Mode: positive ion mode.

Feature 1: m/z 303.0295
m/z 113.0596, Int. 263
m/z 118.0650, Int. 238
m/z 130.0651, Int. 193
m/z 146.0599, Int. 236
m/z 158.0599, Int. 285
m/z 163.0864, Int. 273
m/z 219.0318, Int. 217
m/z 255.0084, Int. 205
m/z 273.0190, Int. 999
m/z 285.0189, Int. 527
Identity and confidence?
Likely formula C12H12Cl2N2O3 ([M+H]+, ion C12H13Cl2N2O3+). Estimated probability 0.92. Observed at 67 s.
Peak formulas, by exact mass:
113.0596 C6H9O2+
118.0650 C8H8N+
130.0651 C9H8N+
146.0599 C9H8NO+
158.0599 C10H8NO+
163.0864 C9H11N2O+
219.0318 C11H8ClN2O+ (loss of CH5ClO2)
255.0084 C11H9Cl2N2O+ (loss of CH4O2)
273.0190 C11H11Cl2N2O2+ (loss of CH2O)
285.0189 C12H11Cl2N2O2+ (loss of H2O)

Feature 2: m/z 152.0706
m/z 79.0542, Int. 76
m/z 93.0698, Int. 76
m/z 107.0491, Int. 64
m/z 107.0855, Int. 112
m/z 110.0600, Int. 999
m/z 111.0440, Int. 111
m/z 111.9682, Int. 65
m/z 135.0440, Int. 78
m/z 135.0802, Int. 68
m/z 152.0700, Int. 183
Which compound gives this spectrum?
Likely formula C8H9NO2 ([M+H]+, ion C8H10NO2+). Estimated probability 0.90. Observed at 71 s.
Peak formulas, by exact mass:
79.0542 C6H7+ (loss of C2H3NO2)
93.0698 C7H9+ (loss of CHNO2)
107.0491 C7H7O+ (loss of CH3NO)
110.0600 C6H8NO+ (loss of C2H2O)
111.0440 C6H7O2+ (loss of C2H3N)
135.0440 C8H7O2+ (loss of NH3)
152.0700 precursor
Possible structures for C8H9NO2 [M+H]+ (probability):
Acetaminophen, CC(=O)Nc1ccc(O)cc1: 26%
3-Acetamidophenol, CC(=O)Nc1cccc(O)c1: 8%
something else: 66%

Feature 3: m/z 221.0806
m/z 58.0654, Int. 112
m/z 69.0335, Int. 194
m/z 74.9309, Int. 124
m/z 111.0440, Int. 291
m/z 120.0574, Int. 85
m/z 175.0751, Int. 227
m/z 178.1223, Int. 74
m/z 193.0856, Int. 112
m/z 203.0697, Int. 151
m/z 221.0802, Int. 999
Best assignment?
Ion formula C12H13O4+; adduct and structure open. Estimated probability 0.99. Observed at 75 s.
Peak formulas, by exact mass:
69.0335 C4H5O+
111.0440 C6H7O2+
120.0574 C8H8O+•
175.0751 C11H11O2+ (loss of CH2O2)
193.0856 C11H13O3+ (loss of CO)
203.0697 C12H11O3+ (loss of H2O)
221.0802 precursor

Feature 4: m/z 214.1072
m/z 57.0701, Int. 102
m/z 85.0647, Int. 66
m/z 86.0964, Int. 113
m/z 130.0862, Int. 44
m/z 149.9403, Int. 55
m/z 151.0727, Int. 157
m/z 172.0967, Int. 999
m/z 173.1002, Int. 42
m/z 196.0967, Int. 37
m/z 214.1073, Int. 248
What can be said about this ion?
Ion formula C10H16NO4+; adduct and structure open. Estimated probability 1.00. Observed at 71 s.
Peak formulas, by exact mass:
57.0701 C4H9+
85.0647 C5H9O+
86.0964 C5H12N+
130.0862 C6H12NO2+ (loss of C4H4O2)
172.0967 C8H14NO3+ (loss of C2H2O)
214.1073 precursor

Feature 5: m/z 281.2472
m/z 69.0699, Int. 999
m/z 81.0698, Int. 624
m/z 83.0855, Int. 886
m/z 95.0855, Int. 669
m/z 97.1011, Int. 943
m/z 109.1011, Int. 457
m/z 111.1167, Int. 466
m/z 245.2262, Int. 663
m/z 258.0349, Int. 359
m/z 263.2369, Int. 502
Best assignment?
Ion formula C18H33O2+; adduct and structure open. Likely class: Fatty Acyls. Estimated probability 1.00. Observed at 68 s.
Peak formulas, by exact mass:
69.0699 C5H9+
81.0698 C6H9+
83.0855 C6H11+
95.0855 C7H11+
97.1011 C7H13+
109.1011 C8H13+
111.1167 C8H15+
245.2262 C18H29+ (loss of 2 H2O)
263.2369 C18H31O+ (loss of H2O)

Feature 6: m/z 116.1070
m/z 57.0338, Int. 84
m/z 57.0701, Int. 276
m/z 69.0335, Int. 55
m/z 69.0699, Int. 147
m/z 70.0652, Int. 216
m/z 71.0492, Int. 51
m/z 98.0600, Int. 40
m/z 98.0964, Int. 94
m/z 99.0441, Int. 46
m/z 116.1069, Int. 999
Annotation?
Ion formula C6H14NO+; adduct and structure open. Estimated probability 1.00. Observed at 74 s.
Peak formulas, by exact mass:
57.0338 C3H5O+ (loss of C3H9N)
57.0701 C4H9+ (loss of C2H5NO)
69.0699 C5H9+ (loss of CH5NO)
70.0652 C4H8N+ (loss of C2H6O)
71.0492 C4H7O+ (loss of C2H7N)
98.0964 C6H12N+ (loss of H2O)
116.1069 precursor

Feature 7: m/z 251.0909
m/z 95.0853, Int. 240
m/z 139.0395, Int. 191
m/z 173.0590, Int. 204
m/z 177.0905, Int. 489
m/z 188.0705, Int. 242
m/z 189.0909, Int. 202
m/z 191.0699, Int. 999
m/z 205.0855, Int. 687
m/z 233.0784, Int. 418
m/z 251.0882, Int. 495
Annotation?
Ion formula probably C13H15O5+. Estimated probability 0.62. Observed at 70 s.
Peak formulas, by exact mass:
95.0853 C7H11+
139.0395 C7H7O3+
173.0590 C11H9O2+ (loss of C2H6O3)
177.0905 C11H13O2+ (loss of C2H2O3)
189.0909 C12H13O2+ (loss of CH2O3)
191.0699 C11H11O3+ (loss of C2H4O2)
205.0855 C12H13O3+ (loss of CH2O2)

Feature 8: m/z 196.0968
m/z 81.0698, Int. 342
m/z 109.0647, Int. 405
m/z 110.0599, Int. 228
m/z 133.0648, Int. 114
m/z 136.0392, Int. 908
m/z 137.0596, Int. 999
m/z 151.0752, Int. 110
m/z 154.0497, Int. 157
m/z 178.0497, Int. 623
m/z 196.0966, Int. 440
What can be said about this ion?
Ion formula C10H14NO3+; adduct and structure open. Estimated probability 0.99. Observed at 72 s.
Peak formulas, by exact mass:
81.0698 C6H9+
109.0647 C7H9O+ (loss of C3H5NO2)
110.0599 C6H8NO+ (loss of C4H6O2)
133.0648 C9H9O+ (loss of CH5NO2)
136.0392 C7H6NO2+ (loss of C3H8O)
137.0596 C8H9O2+ (loss of C2H5NO)
151.0752 C9H11O2+ (loss of CH3NO)
154.0497 C7H8NO3+ (loss of C3H6)
196.0966 precursor

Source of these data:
Organism or sample type: Alternaria
MS platform: Q Exactive
Method: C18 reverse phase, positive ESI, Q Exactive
Time: 3 weeks
Extract: ethyl acetate
Material: fungal culture extract
Study: Chemical and Genetic Fungal Diversity
Keywords: LCMS, ALTERNARIA
Repository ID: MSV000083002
